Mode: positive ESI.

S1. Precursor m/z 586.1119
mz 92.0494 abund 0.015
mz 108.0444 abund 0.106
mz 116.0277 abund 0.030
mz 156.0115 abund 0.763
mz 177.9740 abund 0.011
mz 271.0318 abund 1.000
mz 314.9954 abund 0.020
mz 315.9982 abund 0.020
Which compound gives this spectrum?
Formula C27H16FN7O8 ([M+H]+), rings plus double bonds: 23. No structure assigned. Observed at 128 s.
Fragment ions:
  108.0444: C6H6NO+

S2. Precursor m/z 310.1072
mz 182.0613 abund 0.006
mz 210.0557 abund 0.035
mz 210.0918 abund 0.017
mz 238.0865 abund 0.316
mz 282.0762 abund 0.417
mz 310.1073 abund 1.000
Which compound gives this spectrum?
Best ion formula, uncertain: C18H16NO4+. Estimated probability 0.58. Observed at 144 s.
Fragment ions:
  210.0557: C13H8NO2+
  210.0918: C14H12NO+
  238.0865: C15H12NO2+ loss of C3H4O2
  282.0762: C16H12NO4+ loss of C2H4
  310.1073: precursor

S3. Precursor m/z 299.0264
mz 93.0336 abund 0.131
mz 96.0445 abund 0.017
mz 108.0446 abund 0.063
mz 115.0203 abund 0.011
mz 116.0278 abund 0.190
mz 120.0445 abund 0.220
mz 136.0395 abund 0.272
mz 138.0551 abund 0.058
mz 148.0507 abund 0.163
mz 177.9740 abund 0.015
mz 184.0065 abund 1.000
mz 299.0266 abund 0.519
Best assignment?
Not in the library, but it fragments like sulfamethizole (Cc1nnc(NS(=O)(=O)c2ccc(N)cc2)s1) offset by +27.9949 = +CO. 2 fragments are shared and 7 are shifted. Ion C10H11N4O3S2+, neutral C10H10N4O3S2. The scaffold is a hypothesis. Observed at 140 s.
Fragment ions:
  93.0336: C6H5O+
  96.0445: C5H6NO+
  108.0446: C6H6NO+
  116.0278: C3H6N3S+
  120.0445: C7H6NO+
  136.0395: C7H6NO2+
  138.0551: C7H8NO2+
  148.0507: C7H6N3O+
  177.9740: C3H4N3O2S2+
  184.0065: C7H6NO3S+
  299.0266: precursor

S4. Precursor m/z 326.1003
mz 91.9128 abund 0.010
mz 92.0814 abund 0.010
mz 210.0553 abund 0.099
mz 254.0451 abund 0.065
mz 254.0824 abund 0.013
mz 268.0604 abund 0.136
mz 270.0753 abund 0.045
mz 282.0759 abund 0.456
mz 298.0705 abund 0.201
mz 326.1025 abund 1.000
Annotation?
The ion is C18H16NO5+. Estimated probability 0.95. Observed at 130 s.
Fragment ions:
  210.0553: C13H8NO2+
  254.0451: C14H8NO4+ loss of C4H8O
  268.0604: C15H10NO4+ loss of C3H6O
  270.0753: C15H12NO4+ loss of C3H4O
  282.0759: C16H12NO4+ loss of C2H4O
  298.0705: C16H12NO5+ loss of C2H4
  326.1025: precursor

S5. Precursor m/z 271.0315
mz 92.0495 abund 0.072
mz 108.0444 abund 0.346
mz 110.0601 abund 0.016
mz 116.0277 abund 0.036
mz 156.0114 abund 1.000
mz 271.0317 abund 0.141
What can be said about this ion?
Level 2: sulfamethizole | C9H10N4O2S2 | [M+H]+ | Cc1nnc(NS(=O)(=O)c2ccc(N)cc2)s1. Observed at 127 s.
Fragment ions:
  92.0495: C6H6N+
  108.0444: C6H6NO+
  110.0601: C6H8NO+
  116.0277: C3H6N3S+
  156.0114: C6H6NO2S+
  271.0317: precursor

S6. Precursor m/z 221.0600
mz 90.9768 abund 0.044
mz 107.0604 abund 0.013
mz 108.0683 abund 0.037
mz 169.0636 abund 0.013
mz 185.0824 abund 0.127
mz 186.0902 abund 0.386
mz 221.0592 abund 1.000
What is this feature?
Ion C10H10ClN4+, likely [M+H]+ of C10H9ClN4; structure open. Estimated probability 0.98. Observed at 61 s.
Fragment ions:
  185.0824: C10H9N4+ loss of HCl
  186.0902: C10H10N4+•
  221.0592: precursor
Ranked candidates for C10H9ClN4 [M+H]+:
  4-N-(6-chloropyridazin-3-yl)benzene-1,4-diamine, Nc1ccc(Nc2ccc(Cl)nn2)cc1, p=26%
  4-N-(5-chloropyrimidin-2-yl)benzene-1,4-diamine, Nc1ccc(Nc2ncc(Cl)cn2)cc1, p=4%
  Nc1ccc(Nc2nccc(Cl)n2)cc1 (in silico), p=3%
  none of these, p=67%

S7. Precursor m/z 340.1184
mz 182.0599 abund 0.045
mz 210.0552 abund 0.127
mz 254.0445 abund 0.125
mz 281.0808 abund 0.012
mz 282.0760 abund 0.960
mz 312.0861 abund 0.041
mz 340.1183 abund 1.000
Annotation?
Best ion formula, uncertain: C19H18NO5+. Estimated probability 0.73. Observed at 145 s.
Fragment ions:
  182.0599: C12H8NO+
  210.0552: C13H8NO2+
  254.0445: C14H8NO4+ loss of C5H10O
  282.0760: C16H12NO4+ loss of C3H6O
  312.0861: C17H14NO5+ loss of C2H4
  340.1183: precursor

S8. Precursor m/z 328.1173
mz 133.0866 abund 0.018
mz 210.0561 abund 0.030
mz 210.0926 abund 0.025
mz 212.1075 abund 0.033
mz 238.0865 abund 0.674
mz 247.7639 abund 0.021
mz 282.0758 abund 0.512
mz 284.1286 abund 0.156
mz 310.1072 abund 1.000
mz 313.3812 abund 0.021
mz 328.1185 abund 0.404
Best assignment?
Ion C18H18NO5+, likely [M+H]+ of C18H17NO5; structure open. Estimated probability 0.98. Observed at 118 s.
Fragment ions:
  238.0865: C15H12NO2+ loss of C3H6O3
  282.0758: C16H12NO4+ loss of C2H6O
  284.1286: C17H18NO3+ loss of CO2
  310.1072: C18H16NO4+ loss of H2O
  328.1185: precursor

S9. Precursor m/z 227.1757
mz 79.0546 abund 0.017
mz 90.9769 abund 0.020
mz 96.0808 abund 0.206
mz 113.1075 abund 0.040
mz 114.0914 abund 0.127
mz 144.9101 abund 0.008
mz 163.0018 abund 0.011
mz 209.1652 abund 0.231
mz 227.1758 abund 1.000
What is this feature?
The ion is C12H23N2O2+. Estimated probability 0.99. Observed at 55 s.
Fragment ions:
  79.0546: C6H7+
  96.0808: C6H10N+
  113.1075: C6H13N2+
  114.0914: C6H12NO+
  209.1652: C12H21N2O+ loss of H2O
  227.1758: precursor

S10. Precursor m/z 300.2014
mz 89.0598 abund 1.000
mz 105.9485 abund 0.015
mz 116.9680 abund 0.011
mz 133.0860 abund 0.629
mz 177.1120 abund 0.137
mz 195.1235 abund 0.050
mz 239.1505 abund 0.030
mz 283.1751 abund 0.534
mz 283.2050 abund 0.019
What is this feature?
[M+NH4]+ of C12H26O7: Hexaethylene glycol, OCCOCCOCCOCCOCCOCCO. Estimated probability 0.95. Observed at 94 s.
Fragment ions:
  89.0598: C4H9O2+
  133.0860: C6H13O3+
  195.1235: C8H19O5+
  283.1751: C12H27O7+ loss of NH3
Ranked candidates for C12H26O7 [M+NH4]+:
  Hexaethylene glycol, OCCOCCOCCOCCOCCOCCO, p=95%
  none of these, p=5%

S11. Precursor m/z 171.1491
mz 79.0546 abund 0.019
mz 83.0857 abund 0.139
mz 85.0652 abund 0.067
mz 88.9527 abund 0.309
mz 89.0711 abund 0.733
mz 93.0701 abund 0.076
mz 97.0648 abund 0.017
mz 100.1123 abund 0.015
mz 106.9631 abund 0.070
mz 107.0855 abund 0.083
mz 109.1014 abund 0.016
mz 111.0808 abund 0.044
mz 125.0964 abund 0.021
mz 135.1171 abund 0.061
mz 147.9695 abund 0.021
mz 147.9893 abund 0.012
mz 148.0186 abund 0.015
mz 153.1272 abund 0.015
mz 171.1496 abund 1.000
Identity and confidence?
Ion C9H19N2O+, likely [M+H]+ of C9H18N2O; structure open. Estimated probability 0.92. Observed at 118 s.
Fragment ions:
  83.0857: C6H11+ loss of C3H8N2O
  85.0652: C5H9O+ loss of C4H10N2
  89.0711: C3H9N2O+ loss of C6H10
  93.0701: C7H9+ loss of C2H10N2O
  107.0855: C8H11+ loss of CH8N2O
  111.0808: C7H11O+ loss of C2H8N2
  171.1496: precursor

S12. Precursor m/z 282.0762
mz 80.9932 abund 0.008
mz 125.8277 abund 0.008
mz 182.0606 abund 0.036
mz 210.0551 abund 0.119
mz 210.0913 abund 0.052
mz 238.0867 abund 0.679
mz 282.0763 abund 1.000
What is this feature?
Ion C16H12NO4+, likely [M+H]+ of C16H11NO4; structure open. Estimated probability 0.81. Observed at 38 s.
Fragment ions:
  182.0606: C12H8NO+
  210.0551: C13H8NO2+ loss of C3H4O2
  210.0913: C14H12NO+ loss of C2O3
  238.0867: C15H12NO2+ loss of CO2
  282.0763: precursor

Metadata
MS platform: Q Exactive
Run type: pooled QC
Data set: Fungal Siderophores
